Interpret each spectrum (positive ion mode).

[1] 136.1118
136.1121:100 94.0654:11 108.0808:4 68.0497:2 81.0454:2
Composition C9H14N+; not identified further. Elutes at 13.7 min.
Peaks:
- 68.0497 C4H6N+ loss of C5H8
- 94.0654 C6H8N+ loss of C3H6
- 108.0808 C7H10N+ loss of C2H4
- 136.1121 C9H14N+ precursor

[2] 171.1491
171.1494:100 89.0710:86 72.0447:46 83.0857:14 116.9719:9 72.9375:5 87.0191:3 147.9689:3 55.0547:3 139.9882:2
C9H19N2O+; most likely C9H18N2O as [M+H]+. No structure assigned. Elutes at 11.3 min.
Chance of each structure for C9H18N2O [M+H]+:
- 3-Cyclohexyl-1,1-dimethylurea, CN(C)C(=O)NC1CCCCC1: 0.29
- none of these: 0.71
Peaks:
- 72.0447 C3H6NO+ loss of C6H13N
- 83.0857 C6H11+ loss of C3H8N2O
- 89.0710 C3H9N2O+ loss of C6H10
- 171.1494 C9H19N2O+ precursor

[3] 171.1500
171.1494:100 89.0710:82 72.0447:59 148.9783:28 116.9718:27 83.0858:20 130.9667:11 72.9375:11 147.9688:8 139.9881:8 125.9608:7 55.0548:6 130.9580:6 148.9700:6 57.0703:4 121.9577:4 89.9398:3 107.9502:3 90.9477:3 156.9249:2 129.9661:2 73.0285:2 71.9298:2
C9H19N2O+; most likely C9H18N2O as [M+H]+. No structure assigned. Elutes at 10.3 min.
Chance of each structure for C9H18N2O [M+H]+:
- 3-Cyclohexyl-1,1-dimethylurea, CN(C)C(=O)NC1CCCCC1: 0.29
- none of these: 0.71
Peaks:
- 55.0548 C4H7+
- 57.0703 C4H9+
- 72.0447 C3H6NO+ loss of C6H13N
- 83.0858 C6H11+ loss of C3H8N2O
- 89.0710 C3H9N2O+ loss of C6H10
- 171.1494 C9H19N2O+ precursor

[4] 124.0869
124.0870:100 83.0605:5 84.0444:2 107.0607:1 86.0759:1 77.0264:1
Composition C6H10N3+; not identified further. Elutes at 13.6 min.
Peaks:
- 77.0264 C5H3N+•
- 83.0605 C4H7N2+ loss of C2H3N
- 107.0607 C6H7N2+ loss of NH3
- 124.0870 C6H10N3+ precursor

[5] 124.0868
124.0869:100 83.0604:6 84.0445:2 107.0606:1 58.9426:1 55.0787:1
Composition C6H10N3+; not identified further. Elutes at 13.1 min.
Peaks:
- 83.0604 C4H7N2+ loss of C2H3N
- 107.0606 C6H7N2+ loss of NH3
- 124.0869 C6H10N3+ precursor

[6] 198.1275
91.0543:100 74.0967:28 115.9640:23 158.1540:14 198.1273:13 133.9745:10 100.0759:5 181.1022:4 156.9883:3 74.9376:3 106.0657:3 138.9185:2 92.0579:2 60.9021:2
Composition C14H16N+; not identified further. Class: Benzene and substituted derivatives. Elutes at 11.7 min.
Peaks:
- 91.0543 C7H7+
- 181.1022 C14H13+ loss of NH3
- 198.1273 C14H16N+ precursor

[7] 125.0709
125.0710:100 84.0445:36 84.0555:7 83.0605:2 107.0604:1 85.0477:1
Composition C6H9N2O+; not identified further. Elutes at 13.8 min.
Peaks:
- 83.0605 C4H7N2+ loss of C2H2O
- 84.0445 C4H6NO+ loss of C2H3N
- 125.0710 C6H9N2O+ precursor

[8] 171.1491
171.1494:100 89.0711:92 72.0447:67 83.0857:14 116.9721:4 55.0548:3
C9H19N2O+; most likely C9H18N2O as [M+H]+. No structure assigned. Elutes at 12.4 min.
Chance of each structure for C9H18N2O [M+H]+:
- 3-Cyclohexyl-1,1-dimethylurea, CN(C)C(=O)NC1CCCCC1: 0.14
- none of these: 0.86
Peaks:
- 72.0447 C3H6NO+ loss of C6H13N
- 83.0857 C6H11+ loss of C3H8N2O
- 89.0711 C3H9N2O+ loss of C6H10
- 171.1494 C9H19N2O+ precursor

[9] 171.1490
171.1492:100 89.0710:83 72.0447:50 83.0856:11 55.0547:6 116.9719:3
C9H19N2O+; most likely C9H18N2O as [M+H]+. No structure assigned. Elutes at 11.9 min.
Chance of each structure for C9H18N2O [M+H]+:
- 3-Cyclohexyl-1,1-dimethylurea, CN(C)C(=O)NC1CCCCC1: 0.14
- none of these: 0.86
Peaks:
- 55.0547 C4H7+
- 72.0447 C3H6NO+ loss of C6H13N
- 83.0856 C6H11+ loss of C3H8N2O
- 89.0710 C3H9N2O+ loss of C6H10
- 171.1492 C9H19N2O+ precursor

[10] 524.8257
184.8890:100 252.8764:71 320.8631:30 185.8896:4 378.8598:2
No annotation. Elutes at 5.8 min.

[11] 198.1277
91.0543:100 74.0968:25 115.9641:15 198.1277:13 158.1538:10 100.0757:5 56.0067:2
Composition C14H16N+; not identified further. Class: Benzene and substituted derivatives. Elutes at 12.3 min.
Peaks:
- 91.0543 C7H7+
- 198.1277 C14H16N+ precursor

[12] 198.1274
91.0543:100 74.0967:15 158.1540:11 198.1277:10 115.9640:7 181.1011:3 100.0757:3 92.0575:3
Composition C14H16N+; not identified further. Class: Benzene and substituted derivatives. Elutes at 13.3 min.
Peaks:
- 91.0543 C7H7+
- 198.1277 C14H16N+ precursor

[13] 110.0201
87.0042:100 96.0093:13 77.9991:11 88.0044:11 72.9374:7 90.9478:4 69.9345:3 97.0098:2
No confident match or formula. Elutes at 7.2 min.

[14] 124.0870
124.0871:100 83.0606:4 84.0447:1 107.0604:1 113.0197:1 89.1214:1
Composition C6H10N3+; not identified further. Elutes at 12.6 min.
Peaks:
- 83.0606 C4H7N2+ loss of C2H3N
- 107.0604 C6H7N2+ loss of NH3
- 124.0871 C6H10N3+ precursor

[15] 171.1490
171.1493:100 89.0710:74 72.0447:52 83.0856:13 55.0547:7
C9H19N2O+; most likely C9H18N2O as [M+H]+. No structure assigned. Elutes at 13.4 min.
Chance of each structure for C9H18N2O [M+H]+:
- 3-Cyclohexyl-1,1-dimethylurea, CN(C)C(=O)NC1CCCCC1: 0.14
- none of these: 0.86
Peaks:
- 55.0547 C4H7+
- 72.0447 C3H6NO+ loss of C6H13N
- 83.0856 C6H11+ loss of C3H8N2O
- 89.0710 C3H9N2O+ loss of C6H10
- 171.1493 C9H19N2O+ precursor

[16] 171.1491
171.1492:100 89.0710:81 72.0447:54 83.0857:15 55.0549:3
C9H19N2O+; most likely C9H18N2O as [M+H]+. No structure assigned. Elutes at 12.9 min.
Chance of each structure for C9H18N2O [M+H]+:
- 3-Cyclohexyl-1,1-dimethylurea, CN(C)C(=O)NC1CCCCC1: 0.14
- none of these: 0.86
Peaks:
- 55.0549 C4H7+
- 72.0447 C3H6NO+ loss of C6H13N
- 83.0857 C6H11+ loss of C3H8N2O
- 89.0710 C3H9N2O+ loss of C6H10
- 171.1492 C9H19N2O+ precursor

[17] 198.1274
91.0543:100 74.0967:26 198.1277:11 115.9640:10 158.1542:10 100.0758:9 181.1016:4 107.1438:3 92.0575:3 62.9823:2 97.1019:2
Composition C14H16N+; not identified further. Class: Benzene and substituted derivatives. Elutes at 12.8 min.
Peaks:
- 91.0543 C7H7+
- 198.1277 C14H16N+ precursor

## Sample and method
MS platform: Q Exactive
Run type: blank
Study: ONR Primary - Rat - fecal
Accession: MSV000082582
